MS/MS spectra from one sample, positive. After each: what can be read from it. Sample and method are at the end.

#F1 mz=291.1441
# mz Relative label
83.049 48 C5H7O+
87.044 80 C4H7O2+
101.060 100 C5H9O2+ (loss of C8H14O5)
105.055 22 C4H9O3+ (loss of C9H14O4)
119.070 8 C5H11O3+ (loss of C8H12O4)
155.070 6 C8H11O3+ (loss of C5H12O4)
169.086 7 C9H13O3+ (loss of C4H10O4)
173.081 4 C8H13O4+ (loss of C5H10O3)
187.097 6 C9H15O4+ (loss of C4H8O3)
Result: Ion C13H23O7+, likely [M+H]+ of C13H22O7; structure open. Retention 186 s.

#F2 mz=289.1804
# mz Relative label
81.070 3 C6H9+
90.977 57
109.065 16 C7H9O+ (loss of C11H16O2)
131.086 5 C10H11+ (loss of C8H14O3)
137.060 4 C8H9O2+ (loss of C10H16O)
145.101 7 C11H13+ (loss of C7H12O3)
147.081 8 C10H11O+ (loss of C8H14O2)
159.116 6 C12H15+ (loss of C6H10O3)
161.096 3 C11H13O+ (loss of C7H12O2)
169.102 3 C13H13+ (loss of C5H12O3)
171.117 6 C13H15+ (loss of C5H10O3)
173.096 10 C12H13O+ (loss of C6H12O2)
187.112 5 C13H15O+ (loss of C5H10O2)
187.148 4 C14H19+ (loss of C4H6O3)
189.091 4 C12H13O2+ (loss of C6H12O)
191.107 3 C12H15O2+ (loss of C6H10O)
197.096 4
203.106 6 C13H15O2+ (loss of C5H10O)
205.123 6 C13H17O2+ (loss of C5H8O)
211.148 12 C16H19+ (loss of C2H6O3)
215.107 7 C14H15O2+ (loss of C4H10O)
220.935 22
229.159 38 C16H21O+ (loss of C2H4O2)
233.118 65 C14H17O3+ (loss of C4H8)
247.169 6 C16H23O2+ (loss of C2H2O)
267.190 4
271.170 15 C18H23O2+ (loss of H2O)
289.180 100 precursor
Result: The ion is C18H25O3+. Retention 189 s.

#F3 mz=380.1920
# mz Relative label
87.044 99 C4H7O2+
105.055 26 C4H9O3+
155.070 100 C8H11O3+
173.081 65 C8H13O4+
191.091 40 C8H15O5+ (loss of C8H15NO4)
241.107 10
259.118 36 C12H19O6+ (loss of C4H11NO3)
277.129 16 C12H21O7+ (loss of C4H9NO2)
345.155 3
Result: Ion C16H30NO9+, likely [M+NH4]+ of C16H26O9; structure open. Retention 194 s.
Ranked candidates for C16H26O9 [M+NH4]+: CC(O)CC(=O)OC(C)CC(=O)OC(C)CC(=O)OC(C)CC(=O)O: 52%; none of these: 48%

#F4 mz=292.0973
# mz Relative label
107.049 99 C7H7O+ (loss of C11H7NO2)
158.060 8 C10H8NO+ (loss of C8H6O2)
186.055 100 C11H8NO2+ (loss of C7H6O)
256.076 6 C18H10NO+ (loss of 2 H2O)
274.086 28 C18H12NO2+ (loss of H2O)
292.098 43 precursor
Result: The ion is C18H14NO3+. Retention 195 s.

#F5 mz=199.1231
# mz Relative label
91.054 6 C7H7+ (loss of C6H8N2)
95.060 11 C5H7N2+ (loss of C8H8)
97.008 7
104.050 13 C7H6N+ (loss of C6H9N)
106.992 16
115.054 5 C9H7+ (loss of C4H8N2)
117.070 3
125.003 39
132.081 9 C9H10N+ (loss of C4H5N)
141.070 3
155.086 11 C12H11+ (loss of CH4N2)
158.003 21
165.070 11
167.073 4
171.092 100 C11H11N2+ (loss of C2H4)
176.014 15
180.081 3
182.096 24 C13H12N+ (loss of NH3)
199.123 91 precursor
Result: The ion is C13H15N2+. Retention 198 s.

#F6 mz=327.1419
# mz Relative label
123.042 1
127.037 2 C4H8NaO3+
141.052 3 C5H10NaO3+ (loss of C9H14O4)
209.079 13 C9H14NaO4+ (loss of C5H10O3)
223.094 11 C10H16NaO4+ (loss of C4H8O3)
227.089 39 C9H16NaO5+ (loss of C5H8O2)
241.105 8 C10H18NaO5+ (loss of C4H6O2)
327.142 100 precursor
Result: Ion C14H24NaO7+, likely [M+Na]+ of C14H24O7; structure open. Retention 200 s.

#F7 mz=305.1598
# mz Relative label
83.049 49 C5H7O+
87.044 20 C4H7O2+
101.060 100 C5H9O2+
105.055 8 C4H9O3+
119.070 6 C5H11O3+ (loss of C9H14O4)
169.086 4 C9H13O3+ (loss of C5H12O4)
187.097 4 C9H15O4+ (loss of C5H10O3)
Result: Ion C14H25O7+, likely [M+H]+ of C14H24O7; structure open. Retention 202 s.

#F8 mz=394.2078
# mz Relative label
83.049 90 C5H7O+
87.044 100 C4H7O2+
101.060 69 C5H9O2+
105.055 26 C4H9O3+
119.070 6 C5H11O3+
155.070 64 C8H11O3+
169.086 42 C9H13O3+
173.081 44 C8H13O4+
187.097 30 C9H15O4+
191.092 24 C8H15O5+
205.107 14 C9H17O5+ (loss of C8H15NO4)
255.123 5
259.119 9 C12H19O6+ (loss of C5H13NO3)
273.133 21 C13H21O6+ (loss of C4H11NO3)
277.128 5 C12H21O7+ (loss of C5H11NO2)
291.143 11 C13H23O7+ (loss of C4H9NO2)
Result: Ion C17H32NO9+, likely [M+NH4]+ of C17H28O9; structure open. Likely class: Carboxylic acids and derivatives. Retention 208 s.
Ranked candidates for C17H28O9 [M+NH4]+: CCC(O)CC(=O)OC(C)CC(=O)OC(C)CC(=O)OC(C)CC(=O)O (in silico): 9%; COC(=O)CC(C)OC(=O)CC(C)OC(=O)CC(C)OC(=O)CC(C)O (in silico): 3%; none of these: 88%

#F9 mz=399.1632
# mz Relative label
91.904 3
121.890 2
143.091 2
195.063 10 C8H12NaO4+
209.079 12 C9H14NaO4+ (loss of C8H14O5)
213.073 16 C8H14NaO5+ (loss of C9H14O4)
227.089 17 C9H16NaO5+ (loss of C8H12O4)
262.921 3
281.100 8 C12H18NaO6+ (loss of C5H10O3)
295.116 24 C13H20NaO6+ (loss of C4H8O3)
299.110 10 C12H20NaO7+ (loss of C5H8O2)
313.126 21 C13H22NaO7+ (loss of C4H6O2)
399.163 100 precursor
Result: Ion C17H28NaO9+, likely [M+Na]+ of C17H28O9; structure open. Likely class: Carboxylic acids and derivatives. Retention 208 s.
Ranked candidates for C17H28O9 [M+Na]+: COC(=O)CC(C)OC(=O)CC(C)OC(=O)CC(C)OC(=O)CC(C)O (in silico): 20%; none of these: 80%

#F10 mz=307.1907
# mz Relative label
109.065 6 C7H9O+ (loss of C11H18O3)
123.081 9 C8H11O+ (loss of C10H16O3)
151.076 100 C9H11O2+ (loss of C9H16O2)
189.128 25 C13H17O+ (loss of C5H10O3)
207.138 41 C13H19O2+ (loss of C5H8O2)
249.149 3
251.128 5 C14H19O4+ (loss of C4H8)
289.181 6 C18H25O3+ (loss of H2O)
307.189 27 precursor
Result: The ion is C18H27O4+. Retention 210 s.

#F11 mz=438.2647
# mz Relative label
81.070 2 C6H9+
93.070 2 C7H9+
95.086 3 C7H11+
105.070 4 C8H9+
107.086 3 C8H11+
119.086 4 C9H11+
121.101 2 C9H13+
133.101 4 C10H13+
145.101 3 C11H13+
147.117 9 C11H15+
161.132 2 C12H17+
173.132 2 C13H17+
187.075 2 C12H11O2+
189.091 2 C12H13O2+
189.164 2 C14H21+
201.164 3 C15H21+
215.070 13 C13H11O3+
217.086 2 C13H13O3+
219.065 3 C12H11O4+
221.081 6 C12H13O4+
233.081 10 C13H13O4+
235.097 2 C13H15O4+
243.102 2 C15H15O3+ (loss of C12H21NO)
261.114 2 C15H17O4+ (loss of C12H19N)
403.226 4 C27H31O3+ (loss of H2O + NH3)
420.253 4 C27H34NO3+ (loss of H2O)
421.237 5 C27H33O4+ (loss of NH3)
438.264 100 precursor
Result: Ion formula probably C27H36NO4+. Retention 213 s.

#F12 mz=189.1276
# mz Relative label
88.953 5
91.054 2
105.070 2 C8H9+ (loss of C5H8O)
119.085 7 C9H11+ (loss of C4H6O)
131.085 3 C10H11+ (loss of C3H6O)
133.065 2
133.101 4 C10H13+ (loss of C3H4O)
141.070 2
143.085 4 C11H11+ (loss of C2H6O)
145.101 16 C11H13+ (loss of C2H4O)
147.081 4 C10H11O+ (loss of C3H6)
147.117 15 C11H15+ (loss of C2H2O)
156.094 22 C12H12+•
159.118 10 C12H15+ (loss of CH2O)
166.001 3
171.117 54 C13H15+ (loss of H2O)
174.104 3
189.128 100 precursor
Result: The ion is C13H17O+. Retention 214 s.

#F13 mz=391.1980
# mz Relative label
83.049 94 C5H7O+
87.044 30 C4H7O2+
101.060 74 C5H9O2+
105.055 6 C4H9O3+
119.070 4
149.024 100 C8H5O3+
167.034 13 C8H7O4+
169.086 14 C9H13O3+
183.102 4
187.097 8 C9H15O4+
Result: Ion C18H31O9+, likely [M+H]+ of C18H30O9; structure open. Retention 219 s.

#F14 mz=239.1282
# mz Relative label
105.034 100 C7H5O+ (loss of C6H14O3)
117.091 5 C6H13O2+ (loss of C7H6O2)
137.060 13 C8H9O2+ (loss of C5H10O2)
163.076 93 C10H11O2+ (loss of C3H8O2)
Result: Ion C13H19O4+, likely [M+H]+ of C13H18O4; structure open. Retention 220 s.

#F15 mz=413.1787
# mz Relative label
83.049 1 C5H7O+
123.042 2 C5H8NaO2+
133.037 1
137.852 1
195.063 3 C8H12NaO4+
209.079 17 C9H14NaO4+
213.074 10 C8H14NaO5+
223.093 8 C10H16NaO4+ (loss of C8H14O5)
227.089 25 C9H16NaO5+ (loss of C9H14O4)
295.115 8 C13H20NaO6+ (loss of C5H10O3)
303.967 2
309.131 20 C14H22NaO6+ (loss of C4H8O3)
313.126 19 C13H22NaO7+ (loss of C5H8O2)
327.141 7 C14H24NaO7+ (loss of C4H6O2)
350.277 1
413.179 100 precursor
Result: Ion C18H30NaO9+, likely [M+Na]+ of C18H30O9; structure open. Retention 220 s.

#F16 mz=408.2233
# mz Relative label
83.049 100 C5H7O+
87.044 29 C4H7O2+
101.060 78 C5H9O2+
105.055 8 C4H9O3+
119.070 5 C5H11O3+
155.070 10 C8H11O3+
169.086 32 C9H13O3+
173.081 6 C8H13O4+
183.102 4 C10H15O3+
187.097 24 C9H15O4+
201.112 3
205.107 14 C9H17O5+
273.134 6 C13H21O6+ (loss of C5H13NO3)
287.149 5 C14H23O6+ (loss of C4H11NO3)
291.144 4
Result: Ion C18H34NO9+, likely [M+NH4]+ of C18H30O9; structure open. Likely class: Carboxylic acids and derivatives. Retention 220 s.

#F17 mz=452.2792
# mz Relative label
81.070 2 C6H9+
93.070 3 C7H9+
95.086 3 C7H11+
105.070 3 C8H9+
107.086 5 C8H11+
109.101 3 C8H13+
119.086 6 C9H11+
121.101 5 C9H13+
133.101 4 C10H13+
135.117 10 C10H15+
147.117 5 C11H15+
159.117 4 C12H15+
161.133 12 C12H17+
165.128 2 C11H17O+
175.148 3 C13H19+
189.091 2 C12H13O2+
215.071 9 C13H11O3+
215.180 3 C16H23+
219.066 3 C12H11O4+
221.081 4 C12H13O4+
233.081 5 C13H13O4+
261.112 2 C15H17O4+ (loss of C13H21N)
269.117 2 C17H17O3+ (loss of C11H21NO)
313.144 2 C19H21O4+ (loss of C9H17N)
417.242 3 C28H33O3+ (loss of H2O + NH3)
434.268 2 C28H36NO3+ (loss of H2O)
435.253 5 C28H35O4+ (loss of NH3)
452.280 100 precursor
Result: The ion is C28H38NO4+. Retention 226 s.

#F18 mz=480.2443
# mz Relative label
83.049 74 C5H7O+
87.044 74 C4H7O2+
101.060 32 C5H9O2+
105.055 13 C4H9O3+
108.017 6
155.070 100 C8H11O3+
169.086 39 C9H13O3+
173.081 40 C8H13O4+
183.890 5
187.097 23 C9H15O4+
191.092 10 C8H15O5+
205.108 6 C9H17O5+
205.781 6
241.108 7 C12H17O5+
259.119 19 C12H19O6+
273.133 19 C13H21O6+
291.145 11 C13H23O7+ (loss of C8H15NO4)
377.184 6
Result: Ion C21H38NO11+, likely [M+NH4]+ of C21H34O11; structure open. Likely class: Carboxylic acids and derivatives. Retention 226 s.

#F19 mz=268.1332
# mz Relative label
90.977 5
91.054 8 C7H7+ (loss of C10H11NO2)
92.886 3
96.045 6 C5H6NO+ (loss of C12H12O)
103.055 4 C8H7+ (loss of C9H11NO2)
106.066 4
115.054 10 C9H7+ (loss of C8H11NO2)
117.070 4
118.065 5 C8H8N+ (loss of C9H10O2)
129.070 5 C10H9+ (loss of C7H9NO2)
136.062 4
141.070 6 C11H9+ (loss of C6H9NO2)
146.060 27 C9H8NO+ (loss of C8H10O)
153.070 5 C12H9+ (loss of C5H9NO2)
159.068 5
165.070 7 C13H9+ (loss of C4H9NO2)
166.078 31 C13H10+•
179.086 4
181.102 28 C14H13+ (loss of C3H5NO2)
191.086 3
197.770 4
205.101 7 C16H13+ (loss of CH5NO2)
207.104 4
222.093 6 C15H12NO+ (loss of C2H6O)
222.128 55 C16H16N+ (loss of CH2O2)
235.100 5
250.123 100 C17H16NO+ (loss of H2O)
268.133 13 precursor
Result: Ion C17H18NO2+, likely [M+H]+ of C17H17NO2; structure open. Retention 229 s.

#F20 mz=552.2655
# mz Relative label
87.044 29 C4H7O2+
105.055 7 C4H9O3+
155.071 100 C8H11O3+
173.081 21 C8H13O4+
191.091 8 C8H15O5+
241.106 10 C12H17O5+
259.117 29 C12H19O6+
277.128 7 C12H21O7+
299.226 6
363.166 11 C16H27O9+ (loss of C8H15NO4)
431.185 5
Result: Ion C24H42NO13+, likely [M+NH4]+ of C24H38O13; structure open. Likely class: Carboxylic acids and derivatives. Retention 231 s.
Ranked candidates for C24H38O13 [M+NH4]+: CC(O)CC(=O)OC(C)CC(=O)OC(C)CC(=O)OC(C)CC(=O)OC(C)CC(=O)OC(C)CC(=O)O: 51%; none of these: 49%

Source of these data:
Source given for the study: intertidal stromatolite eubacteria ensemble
Instrument: Q Exactive
Preparation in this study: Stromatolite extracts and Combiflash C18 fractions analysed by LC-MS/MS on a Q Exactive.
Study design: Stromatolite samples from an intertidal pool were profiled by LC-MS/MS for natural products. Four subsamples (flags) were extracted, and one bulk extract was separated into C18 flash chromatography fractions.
Flag: 3
Material: stromatolite
Setting: intertidal pool
Project: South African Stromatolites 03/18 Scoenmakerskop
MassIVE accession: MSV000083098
